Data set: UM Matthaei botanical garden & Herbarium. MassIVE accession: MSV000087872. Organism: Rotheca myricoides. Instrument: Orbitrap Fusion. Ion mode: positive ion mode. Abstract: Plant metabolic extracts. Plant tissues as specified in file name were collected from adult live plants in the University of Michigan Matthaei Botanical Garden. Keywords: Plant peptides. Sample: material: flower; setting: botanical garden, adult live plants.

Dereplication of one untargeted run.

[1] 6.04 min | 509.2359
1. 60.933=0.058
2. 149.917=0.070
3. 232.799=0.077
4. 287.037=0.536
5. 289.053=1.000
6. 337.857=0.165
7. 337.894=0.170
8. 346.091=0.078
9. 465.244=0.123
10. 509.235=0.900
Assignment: Ion C24H38NaO10+, likely [M+Na]+ of C24H38O10; structure open. Confidence 0.91.
Peak formulas, by exact mass: m/z 509.235 precursor; m/z 465.244 C23H38NaO8+; m/z 289.053 C9H14NaO9+; m/z 287.037 C9H12NaO9+

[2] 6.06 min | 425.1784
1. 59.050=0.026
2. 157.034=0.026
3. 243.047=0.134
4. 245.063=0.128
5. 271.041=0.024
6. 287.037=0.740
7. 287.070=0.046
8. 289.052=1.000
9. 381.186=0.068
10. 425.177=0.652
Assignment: Ion C19H30NaO9+, likely [M+Na]+ of C19H30O9; structure open. Confidence 0.97.
Chance of each structure for C19H30O9 [M+Na]+: C=CC(C)(CCC=C(C)C)OC1OC(COC(=O)CC(=O)O)C(O)C(O)C1O: 49%; CC(C)=CCCC(C)=CCOC1OC(COC(=O)CC(=O)O)C(O)C(O)C1O: 18%; not listed: 33%
Peak formulas, by exact mass: m/z 425.177 precursor; m/z 289.052 C9H14NaO9+; m/z 287.037 C9H12NaO9+; m/z 245.063 C8H14NaO7+; m/z 243.047 C8H12NaO7+

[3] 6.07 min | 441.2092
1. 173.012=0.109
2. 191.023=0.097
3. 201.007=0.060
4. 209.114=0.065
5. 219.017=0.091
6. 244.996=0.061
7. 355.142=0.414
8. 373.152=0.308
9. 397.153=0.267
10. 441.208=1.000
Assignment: Unknown.

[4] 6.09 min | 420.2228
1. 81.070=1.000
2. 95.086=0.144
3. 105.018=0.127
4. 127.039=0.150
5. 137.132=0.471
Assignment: Ion C19H34NO9+, likely [M+NH4]+ of C19H30O9; structure open. Confidence 0.97.
Chance of each structure for C19H30O9 [M+NH4]+: C=CC(C)(CCC=C(C)C)OC1OC(COC(=O)CC(=O)O)C(O)C(O)C1O: 44%; CC(C)=CCCC(C)=CCOC1OC(COC(=O)CC(=O)O)C(O)C(O)C1O: 33%; not listed: 23%
Peak formulas, by exact mass: m/z 137.132 C10H17+; m/z 127.039 C6H7O3+; m/z 105.018 C3H5O4+; m/z 95.086 C7H11+; m/z 81.070 C6H9+

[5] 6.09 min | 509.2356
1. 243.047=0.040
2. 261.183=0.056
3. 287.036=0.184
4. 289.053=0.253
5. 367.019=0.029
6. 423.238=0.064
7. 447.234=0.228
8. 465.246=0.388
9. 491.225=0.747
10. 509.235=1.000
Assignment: Ion C24H38NaO10+, likely [M+Na]+ of C24H38O10; structure open. Confidence 0.98.
Peak formulas, by exact mass: m/z 509.235 precursor; m/z 491.225 C24H36NaO9+; m/z 465.246 C23H38NaO8+; m/z 447.234 C23H36NaO7+; m/z 423.238 C23H35O7+; m/z 289.053 C9H14NaO9+; m/z 287.036 C9H12NaO9+; m/z 261.183 C15H26NaO2+; m/z 243.047 C8H12NaO7+

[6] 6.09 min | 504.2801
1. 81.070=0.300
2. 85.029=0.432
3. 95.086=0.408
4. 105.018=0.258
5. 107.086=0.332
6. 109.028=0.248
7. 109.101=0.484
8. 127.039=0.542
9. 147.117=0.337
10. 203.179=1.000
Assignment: Ion C24H42NO10+, likely [M+NH4]+ of C24H38O10; structure open. Confidence 0.99.
Peak formulas, by exact mass: m/z 203.179 C15H23+; m/z 147.117 C11H15+; m/z 127.039 C6H7O3+; m/z 109.101 C8H13+; m/z 109.028 C6H5O2+; m/z 107.086 C8H11+; m/z 105.018 C3H5O4+; m/z 95.086 C7H11+; m/z 85.029 C4H5O2+; m/z 81.070 C6H9+

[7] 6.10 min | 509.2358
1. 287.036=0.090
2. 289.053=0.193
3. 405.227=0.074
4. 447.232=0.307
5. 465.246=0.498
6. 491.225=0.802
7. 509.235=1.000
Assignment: Ion C24H38NaO10+, likely [M+Na]+ of C24H38O10; structure open. Confidence 0.97.
Peak formulas, by exact mass: m/z 509.235 precursor; m/z 491.225 C24H36NaO9+; m/z 465.246 C23H38NaO8+; m/z 405.227 C23H33O6+; m/z 289.053 C9H14NaO9+

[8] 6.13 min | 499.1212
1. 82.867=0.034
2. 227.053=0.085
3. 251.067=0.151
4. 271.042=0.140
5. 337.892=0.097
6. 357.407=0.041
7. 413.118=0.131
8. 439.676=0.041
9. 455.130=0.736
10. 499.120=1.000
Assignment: Ion C23H24NaO11+, likely [M+Na]+ of C23H24O11; structure open. Confidence 0.98.
Chance of each structure for C23H24O11 [M+Na]+: O=C(O)CC(=O)OCC1OC(Oc2ccccc2COC(=O)c2ccccc2)C(O)C(O)C1O (in silico): 20%; not listed: 80%
Peak formulas, by exact mass: m/z 499.120 precursor; m/z 455.130 C22H24NaO9+; m/z 271.042 C9H12NaO8+; m/z 251.067 C14H12NaO3+; m/z 227.053 C8H12NaO6+

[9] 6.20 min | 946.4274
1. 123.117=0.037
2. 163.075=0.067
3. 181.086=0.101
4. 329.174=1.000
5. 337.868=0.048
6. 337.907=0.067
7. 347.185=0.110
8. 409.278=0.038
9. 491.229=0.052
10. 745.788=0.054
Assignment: No annotation.

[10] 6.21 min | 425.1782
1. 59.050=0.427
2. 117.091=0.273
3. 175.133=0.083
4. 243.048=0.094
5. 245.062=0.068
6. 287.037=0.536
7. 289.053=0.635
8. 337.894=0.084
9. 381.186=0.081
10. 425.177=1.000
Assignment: Ion C19H30NaO9+, likely [M+Na]+ of C19H30O9; structure open. Confidence 0.93.
Chance of each structure for C19H30O9 [M+Na]+: C=CC(C)(CCC=C(C)C)OC1OC(COC(=O)CC(=O)O)C(O)C(O)C1O: 41%; CC(C)=CCCC(C)=CCOC1OC(COC(=O)CC(=O)O)C(O)C(O)C1O: 19%; not listed: 40%
Peak formulas, by exact mass: m/z 425.177 precursor; m/z 289.053 C9H14NaO9+; m/z 287.037 C9H12NaO9+; m/z 243.048 C8H12NaO7+; m/z 175.133 C9H19O3+; m/z 117.091 C6H13O2+; m/z 59.050 C3H7O+

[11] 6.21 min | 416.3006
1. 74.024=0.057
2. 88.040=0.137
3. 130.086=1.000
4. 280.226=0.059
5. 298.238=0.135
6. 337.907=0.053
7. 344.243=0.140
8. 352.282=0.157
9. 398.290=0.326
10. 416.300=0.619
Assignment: Ion C22H42NO6+, likely [M+H]+ of C22H41NO6; structure open. Likely class: Carboxylic acids and derivatives. Confidence 0.77.
Peak formulas, by exact mass: m/z 416.300 precursor; m/z 398.290 C22H40NO5+; m/z 344.243 C18H34NO5+; m/z 298.238 C17H32NO3+; m/z 280.226 C17H30NO2+; m/z 130.086 C6H12NO2+; m/z 88.040 C3H6NO2+; m/z 74.024 C2H4NO2+

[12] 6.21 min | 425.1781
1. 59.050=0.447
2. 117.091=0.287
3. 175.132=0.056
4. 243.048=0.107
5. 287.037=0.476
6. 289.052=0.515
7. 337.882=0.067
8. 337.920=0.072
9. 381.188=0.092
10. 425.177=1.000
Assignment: Ion C19H30NaO9+, likely [M+Na]+ of C19H30O9; structure open. Confidence 0.93.
Chance of each structure for C19H30O9 [M+Na]+: C=CC(C)(CCC=C(C)C)OC1OC(COC(=O)CC(=O)O)C(O)C(O)C1O: 41%; CC(C)=CCCC(C)=CCOC1OC(COC(=O)CC(=O)O)C(O)C(O)C1O: 19%; not listed: 40%
Peak formulas, by exact mass: m/z 425.177 precursor; m/z 381.188 C18H30NaO7+; m/z 289.052 C9H14NaO9+; m/z 287.037 C9H12NaO9+; m/z 243.048 C8H12NaO7+; m/z 175.132 C9H19O3+; m/z 117.091 C6H13O2+; m/z 59.050 C3H7O+

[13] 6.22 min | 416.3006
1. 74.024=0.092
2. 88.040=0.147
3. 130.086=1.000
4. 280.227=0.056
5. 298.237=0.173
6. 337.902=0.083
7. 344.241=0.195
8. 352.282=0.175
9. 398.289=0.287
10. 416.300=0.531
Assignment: Ion C22H42NO6+, likely [M+H]+ of C22H41NO6; structure open. Likely class: Carboxylic acids and derivatives. Confidence 0.77.
Peak formulas, by exact mass: m/z 416.300 precursor; m/z 398.289 C22H40NO5+; m/z 298.237 C17H32NO3+; m/z 280.227 C17H30NO2+; m/z 130.086 C6H12NO2+; m/z 88.040 C3H6NO2+; m/z 74.024 C2H4NO2+

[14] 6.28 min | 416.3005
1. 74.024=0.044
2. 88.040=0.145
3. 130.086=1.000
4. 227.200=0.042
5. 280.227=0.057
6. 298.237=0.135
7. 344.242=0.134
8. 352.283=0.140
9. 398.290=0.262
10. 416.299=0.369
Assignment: Ion C22H42NO6+, likely [M+H]+ of C22H41NO6; structure open. Likely class: Carboxylic acids and derivatives. Confidence 0.77.
Peak formulas, by exact mass: m/z 416.299 precursor; m/z 398.290 C22H40NO5+; m/z 344.242 C18H34NO5+; m/z 298.237 C17H32NO3+; m/z 280.227 C17H30NO2+; m/z 227.200 C14H27O2+; m/z 130.086 C6H12NO2+; m/z 88.040 C3H6NO2+; m/z 74.024 C2H4NO2+

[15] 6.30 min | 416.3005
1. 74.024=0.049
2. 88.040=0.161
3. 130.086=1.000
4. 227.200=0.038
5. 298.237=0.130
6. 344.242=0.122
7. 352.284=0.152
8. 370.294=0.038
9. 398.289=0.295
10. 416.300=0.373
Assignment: Ion C22H42NO6+, likely [M+H]+ of C22H41NO6; structure open. Likely class: Carboxylic acids and derivatives. Confidence 0.77.
Peak formulas, by exact mass: m/z 416.300 precursor; m/z 398.289 C22H40NO5+; m/z 352.284 C21H38NO3+; m/z 344.242 C18H34NO5+; m/z 298.237 C17H32NO3+; m/z 130.086 C6H12NO2+; m/z 88.040 C3H6NO2+; m/z 74.024 C2H4NO2+

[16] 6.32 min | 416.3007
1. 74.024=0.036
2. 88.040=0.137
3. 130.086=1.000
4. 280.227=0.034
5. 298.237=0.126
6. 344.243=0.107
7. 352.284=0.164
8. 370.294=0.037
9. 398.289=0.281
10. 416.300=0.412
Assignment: Ion C22H42NO6+, likely [M+H]+ of C22H41NO6; structure open. Likely class: Carboxylic acids and derivatives. Confidence 0.77.
Peak formulas, by exact mass: m/z 416.300 precursor; m/z 398.289 C22H40NO5+; m/z 352.284 C21H38NO3+; m/z 344.243 C18H34NO5+; m/z 298.237 C17H32NO3+; m/z 130.086 C6H12NO2+; m/z 88.040 C3H6NO2+

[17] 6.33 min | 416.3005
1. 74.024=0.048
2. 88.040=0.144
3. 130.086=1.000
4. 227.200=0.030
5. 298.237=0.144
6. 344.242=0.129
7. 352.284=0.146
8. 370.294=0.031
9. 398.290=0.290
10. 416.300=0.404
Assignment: Ion C22H42NO6+, likely [M+H]+ of C22H41NO6; structure open. Likely class: Carboxylic acids and derivatives. Confidence 0.77.
Peak formulas, by exact mass: m/z 416.300 precursor; m/z 398.290 C22H40NO5+; m/z 352.284 C21H38NO3+; m/z 344.242 C18H34NO5+; m/z 298.237 C17H32NO3+; m/z 130.086 C6H12NO2+; m/z 88.040 C3H6NO2+; m/z 74.024 C2H4NO2+

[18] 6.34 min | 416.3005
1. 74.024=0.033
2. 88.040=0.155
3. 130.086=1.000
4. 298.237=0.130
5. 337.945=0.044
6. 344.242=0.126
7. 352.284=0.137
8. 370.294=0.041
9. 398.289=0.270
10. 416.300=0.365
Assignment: Ion C22H42NO6+, likely [M+H]+ of C22H41NO6; structure open. Likely class: Carboxylic acids and derivatives. Confidence 0.77.
Peak formulas, by exact mass: m/z 416.300 precursor; m/z 398.289 C22H40NO5+; m/z 370.294 C21H40NO4+; m/z 352.284 C21H38NO3+; m/z 344.242 C18H34NO5+; m/z 298.237 C17H32NO3+; m/z 130.086 C6H12NO2+; m/z 88.040 C3H6NO2+

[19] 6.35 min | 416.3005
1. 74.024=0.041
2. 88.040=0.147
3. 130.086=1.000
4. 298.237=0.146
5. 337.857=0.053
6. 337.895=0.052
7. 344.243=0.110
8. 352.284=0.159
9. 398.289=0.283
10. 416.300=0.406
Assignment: Ion C22H42NO6+, likely [M+H]+ of C22H41NO6; structure open. Likely class: Carboxylic acids and derivatives. Confidence 0.76.
Peak formulas, by exact mass: m/z 416.300 precursor; m/z 398.289 C22H40NO5+; m/z 352.284 C21H38NO3+; m/z 344.243 C18H34NO5+; m/z 298.237 C17H32NO3+; m/z 130.086 C6H12NO2+; m/z 88.040 C3H6NO2+; m/z 74.024 C2H4NO2+

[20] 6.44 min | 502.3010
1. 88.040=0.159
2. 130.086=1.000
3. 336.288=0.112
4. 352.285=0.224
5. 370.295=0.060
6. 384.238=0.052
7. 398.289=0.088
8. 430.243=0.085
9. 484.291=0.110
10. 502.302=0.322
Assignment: Ion C25H44NO9+; neutral C25H43NO9, RDBE 5; structure open.
Peak formulas, by exact mass: m/z 502.302 precursor; m/z 484.291 C25H42NO8+; m/z 430.243 C21H36NO8+; m/z 398.289 C22H40NO5+; m/z 384.238 C20H34NO6+; m/z 370.295 C21H40NO4+; m/z 352.285 C21H38NO3+; m/z 130.086 C6H12NO2+; m/z 88.040 C3H6NO2+

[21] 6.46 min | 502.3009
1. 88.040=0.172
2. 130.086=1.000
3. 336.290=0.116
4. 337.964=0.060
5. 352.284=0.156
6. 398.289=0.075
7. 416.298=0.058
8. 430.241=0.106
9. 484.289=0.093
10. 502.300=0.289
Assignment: Ion C25H44NO9+; neutral C25H43NO9, RDBE 5; structure open.
Peak formulas, by exact mass: m/z 502.300 precursor; m/z 484.289 C25H42NO8+; m/z 398.289 C22H40NO5+; m/z 352.284 C21H38NO3+; m/z 336.290 C21H38NO2+; m/z 130.086 C6H12NO2+; m/z 88.040 C3H6NO2+

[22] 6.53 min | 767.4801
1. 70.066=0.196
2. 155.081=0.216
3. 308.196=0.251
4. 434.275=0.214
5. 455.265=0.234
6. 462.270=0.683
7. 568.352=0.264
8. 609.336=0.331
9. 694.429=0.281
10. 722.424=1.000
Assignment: Unassigned.

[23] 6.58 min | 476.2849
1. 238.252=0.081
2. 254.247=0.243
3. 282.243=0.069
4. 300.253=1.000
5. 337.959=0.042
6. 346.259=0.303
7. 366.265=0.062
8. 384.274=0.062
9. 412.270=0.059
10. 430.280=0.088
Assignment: Ion C23H42NO9+, likely [M+H]+ of C23H41NO9; structure open. Likely class: Carboxylic acids and derivatives. Confidence 0.86.
Peak formulas, by exact mass: m/z 430.280 C22H40NO7+; m/z 412.270 C22H38NO6+; m/z 384.274 C21H38NO5+; m/z 366.265 C21H36NO4+; m/z 346.259 C18H36NO5+; m/z 300.253 C17H34NO3+; m/z 282.243 C17H32NO2+; m/z 254.247 C16H32NO+; m/z 238.252 C16H32N+

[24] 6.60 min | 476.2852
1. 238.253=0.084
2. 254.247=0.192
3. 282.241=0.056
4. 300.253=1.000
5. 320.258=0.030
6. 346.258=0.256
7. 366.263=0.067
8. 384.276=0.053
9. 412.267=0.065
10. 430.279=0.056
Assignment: Ion C23H42NO9+, likely [M+H]+ of C23H41NO9; structure open. Likely class: Carboxylic acids and derivatives. Confidence 0.86.
Peak formulas, by exact mass: m/z 430.279 C22H40NO7+; m/z 366.263 C21H36NO4+; m/z 346.258 C18H36NO5+; m/z 300.253 C17H34NO3+; m/z 254.247 C16H32NO+; m/z 238.253 C16H32N+

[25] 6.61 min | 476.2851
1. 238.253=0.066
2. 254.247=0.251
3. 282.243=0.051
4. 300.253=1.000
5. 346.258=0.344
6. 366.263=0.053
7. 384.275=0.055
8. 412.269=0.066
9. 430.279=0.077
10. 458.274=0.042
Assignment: Ion C23H42NO9+, likely [M+H]+ of C23H41NO9; structure open. Likely class: Carboxylic acids and derivatives. Confidence 0.86.
Peak formulas, by exact mass: m/z 458.274 C23H40NO8+; m/z 430.279 C22H40NO7+; m/z 412.269 C22H38NO6+; m/z 384.275 C21H38NO5+; m/z 366.263 C21H36NO4+; m/z 346.258 C18H36NO5+; m/z 300.253 C17H34NO3+; m/z 282.243 C17H32NO2+; m/z 254.247 C16H32NO+; m/z 238.253 C16H32N+

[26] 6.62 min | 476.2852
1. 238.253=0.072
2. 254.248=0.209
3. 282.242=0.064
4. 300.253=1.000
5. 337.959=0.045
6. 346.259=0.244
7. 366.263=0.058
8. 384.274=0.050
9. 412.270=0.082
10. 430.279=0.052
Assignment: Ion C23H42NO9+, likely [M+H]+ of C23H41NO9; structure open. Likely class: Carboxylic acids and derivatives. Confidence 0.86.
Peak formulas, by exact mass: m/z 430.279 C22H40NO7+; m/z 412.270 C22H38NO6+; m/z 384.274 C21H38NO5+; m/z 366.263 C21H36NO4+; m/z 346.259 C18H36NO5+; m/z 300.253 C17H34NO3+; m/z 282.242 C17H32NO2+; m/z 254.248 C16H32NO+; m/z 238.253 C16H32N+

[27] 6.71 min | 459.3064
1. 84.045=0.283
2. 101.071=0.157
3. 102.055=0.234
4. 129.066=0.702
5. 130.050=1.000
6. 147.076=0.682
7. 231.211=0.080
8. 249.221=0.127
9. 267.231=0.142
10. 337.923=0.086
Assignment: Ion C23H43N2O7+, likely [M+H]+ of C23H42N2O7; structure open. Likely class: Carboxylic acids and derivatives. Confidence 0.99.
Peak formulas, by exact mass: m/z 267.231 C17H31O2+; m/z 249.221 C17H29O+; m/z 231.211 C17H27+; m/z 147.076 C5H11N2O3+; m/z 130.050 C5H8NO3+; m/z 129.066 C5H9N2O2+; m/z 102.055 C4H8NO2+; m/z 101.071 C4H9N2O+; m/z 84.045 C4H6NO+

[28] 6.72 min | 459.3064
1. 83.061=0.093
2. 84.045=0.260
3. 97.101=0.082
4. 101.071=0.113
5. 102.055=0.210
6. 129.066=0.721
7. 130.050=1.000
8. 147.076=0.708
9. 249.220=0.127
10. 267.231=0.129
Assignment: Ion C23H43N2O7+, likely [M+H]+ of C23H42N2O7; structure open. Likely class: Carboxylic acids and derivatives. Confidence 0.99.
Peak formulas, by exact mass: m/z 267.231 C17H31O2+; m/z 147.076 C5H11N2O3+; m/z 130.050 C5H8NO3+; m/z 129.066 C5H9N2O2+; m/z 102.055 C4H8NO2+; m/z 101.071 C4H9N2O+; m/z 97.101 C7H13+; m/z 84.045 C4H6NO+; m/z 83.061 C4H7N2+

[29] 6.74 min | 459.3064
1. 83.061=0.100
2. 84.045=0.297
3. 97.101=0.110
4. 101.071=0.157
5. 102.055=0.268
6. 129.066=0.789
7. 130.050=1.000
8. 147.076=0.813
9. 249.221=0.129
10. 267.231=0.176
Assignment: Ion C23H43N2O7+, likely [M+H]+ of C23H42N2O7; structure open. Confidence 0.99.
Peak formulas, by exact mass: m/z 267.231 C17H31O2+; m/z 249.221 C17H29O+; m/z 147.076 C5H11N2O3+; m/z 130.050 C5H8NO3+; m/z 129.066 C5H9N2O2+; m/z 102.055 C4H8NO2+; m/z 101.071 C4H9N2O+; m/z 97.101 C7H13+; m/z 84.045 C4H6NO+; m/z 83.061 C4H7N2+

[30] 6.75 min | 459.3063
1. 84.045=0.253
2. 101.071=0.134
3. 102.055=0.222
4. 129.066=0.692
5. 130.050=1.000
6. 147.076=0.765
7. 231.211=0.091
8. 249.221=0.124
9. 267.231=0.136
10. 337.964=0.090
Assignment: Ion C23H43N2O7+, likely [M+H]+ of C23H42N2O7; structure open. Likely class: Carboxylic acids and derivatives. Confidence 0.99.
Peak formulas, by exact mass: m/z 249.221 C17H29O+; m/z 231.211 C17H27+; m/z 147.076 C5H11N2O3+; m/z 130.050 C5H8NO3+; m/z 129.066 C5H9N2O2+; m/z 102.055 C4H8NO2+; m/z 101.071 C4H9N2O+; m/z 84.045 C4H6NO+

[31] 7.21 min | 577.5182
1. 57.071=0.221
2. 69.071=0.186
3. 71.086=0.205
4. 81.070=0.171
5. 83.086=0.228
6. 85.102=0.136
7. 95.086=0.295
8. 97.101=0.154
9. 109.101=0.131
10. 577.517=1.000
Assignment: Best ion formula, uncertain: C37H69O4+.
Peak formulas, by exact mass: m/z 577.517 precursor; m/z 109.101 C8H13+; m/z 97.101 C7H13+; m/z 95.086 C7H11+; m/z 85.102 C6H13+; m/z 83.086 C6H11+; m/z 81.070 C6H9+; m/z 71.086 C5H11+; m/z 69.071 C5H9+; m/z 57.071 C4H9+

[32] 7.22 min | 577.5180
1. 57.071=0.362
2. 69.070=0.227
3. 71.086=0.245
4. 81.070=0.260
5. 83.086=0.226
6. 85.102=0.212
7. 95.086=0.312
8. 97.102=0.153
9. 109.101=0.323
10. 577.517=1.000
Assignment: Best ion formula, uncertain: C37H69O4+.
Peak formulas, by exact mass: m/z 577.517 precursor; m/z 109.101 C8H13+; m/z 97.102 C7H13+; m/z 95.086 C7H11+; m/z 85.102 C6H13+; m/z 83.086 C6H11+; m/z 81.070 C6H9+; m/z 71.086 C5H11+; m/z 69.070 C5H9+; m/z 57.071 C4H9+

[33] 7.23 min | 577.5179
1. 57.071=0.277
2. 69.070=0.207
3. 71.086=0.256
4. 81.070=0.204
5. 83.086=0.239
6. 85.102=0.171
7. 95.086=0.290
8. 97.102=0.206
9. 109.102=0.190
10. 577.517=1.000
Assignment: Best ion formula, uncertain: C37H69O4+.
Peak formulas, by exact mass: m/z 577.517 precursor; m/z 109.102 C8H13+; m/z 97.102 C7H13+; m/z 95.086 C7H11+; m/z 85.102 C6H13+; m/z 83.086 C6H11+; m/z 81.070 C6H9+; m/z 71.086 C5H11+; m/z 69.070 C5H9+; m/z 57.071 C4H9+

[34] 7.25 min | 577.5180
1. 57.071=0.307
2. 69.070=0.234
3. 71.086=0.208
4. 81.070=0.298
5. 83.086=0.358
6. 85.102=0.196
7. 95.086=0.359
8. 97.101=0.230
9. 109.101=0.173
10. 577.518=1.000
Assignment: Best ion formula, uncertain: C37H69O4+.
Peak formulas, by exact mass: m/z 577.518 precursor; m/z 109.101 C8H13+; m/z 97.101 C7H13+; m/z 95.086 C7H11+; m/z 85.102 C6H13+; m/z 83.086 C6H11+; m/z 81.070 C6H9+; m/z 71.086 C5H11+; m/z 69.070 C5H9+; m/z 57.071 C4H9+

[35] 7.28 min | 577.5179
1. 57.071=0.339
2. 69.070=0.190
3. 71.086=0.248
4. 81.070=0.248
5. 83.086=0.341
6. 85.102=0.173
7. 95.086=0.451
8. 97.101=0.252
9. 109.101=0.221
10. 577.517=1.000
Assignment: Best ion formula, uncertain: C37H69O4+.
Peak formulas, by exact mass: m/z 577.517 precursor; m/z 109.101 C8H13+; m/z 97.101 C7H13+; m/z 95.086 C7H11+; m/z 85.102 C6H13+; m/z 83.086 C6H11+; m/z 81.070 C6H9+; m/z 71.086 C5H11+; m/z 69.070 C5H9+; m/z 57.071 C4H9+

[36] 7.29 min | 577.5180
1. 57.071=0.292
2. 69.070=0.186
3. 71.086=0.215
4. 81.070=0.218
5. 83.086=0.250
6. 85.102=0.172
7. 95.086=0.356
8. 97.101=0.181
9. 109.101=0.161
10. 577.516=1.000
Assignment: Best ion formula, uncertain: C37H69O4+.
Peak formulas, by exact mass: m/z 577.516 precursor; m/z 109.101 C8H13+; m/z 97.101 C7H13+; m/z 95.086 C7H11+; m/z 85.102 C6H13+; m/z 83.086 C6H11+; m/z 81.070 C6H9+; m/z 71.086 C5H11+; m/z 69.070 C5H9+; m/z 57.071 C4H9+

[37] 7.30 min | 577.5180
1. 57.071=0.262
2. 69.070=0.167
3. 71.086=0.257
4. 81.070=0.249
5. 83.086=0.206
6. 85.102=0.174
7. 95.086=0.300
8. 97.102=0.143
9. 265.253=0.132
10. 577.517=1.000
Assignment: Best ion formula, uncertain: C37H69O4+.
Peak formulas, by exact mass: m/z 577.517 precursor; m/z 265.253 C18H33O+; m/z 97.102 C7H13+; m/z 95.086 C7H11+; m/z 85.102 C6H13+; m/z 83.086 C6H11+; m/z 81.070 C6H9+; m/z 71.086 C5H11+; m/z 69.070 C5H9+; m/z 57.071 C4H9+

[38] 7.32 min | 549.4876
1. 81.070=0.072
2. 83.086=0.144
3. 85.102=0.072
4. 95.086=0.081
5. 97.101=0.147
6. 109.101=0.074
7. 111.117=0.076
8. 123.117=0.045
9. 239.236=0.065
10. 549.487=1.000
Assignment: Composition C35H65O4+; not identified further. Confidence 0.99.
Peak formulas, by exact mass: m/z 549.487 precursor; m/z 239.236 C16H31O+; m/z 123.117 C9H15+; m/z 111.117 C8H15+; m/z 109.101 C8H13+; m/z 97.101 C7H13+; m/z 95.086 C7H11+; m/z 85.102 C6H13+; m/z 83.086 C6H11+; m/z 81.070 C6H9+
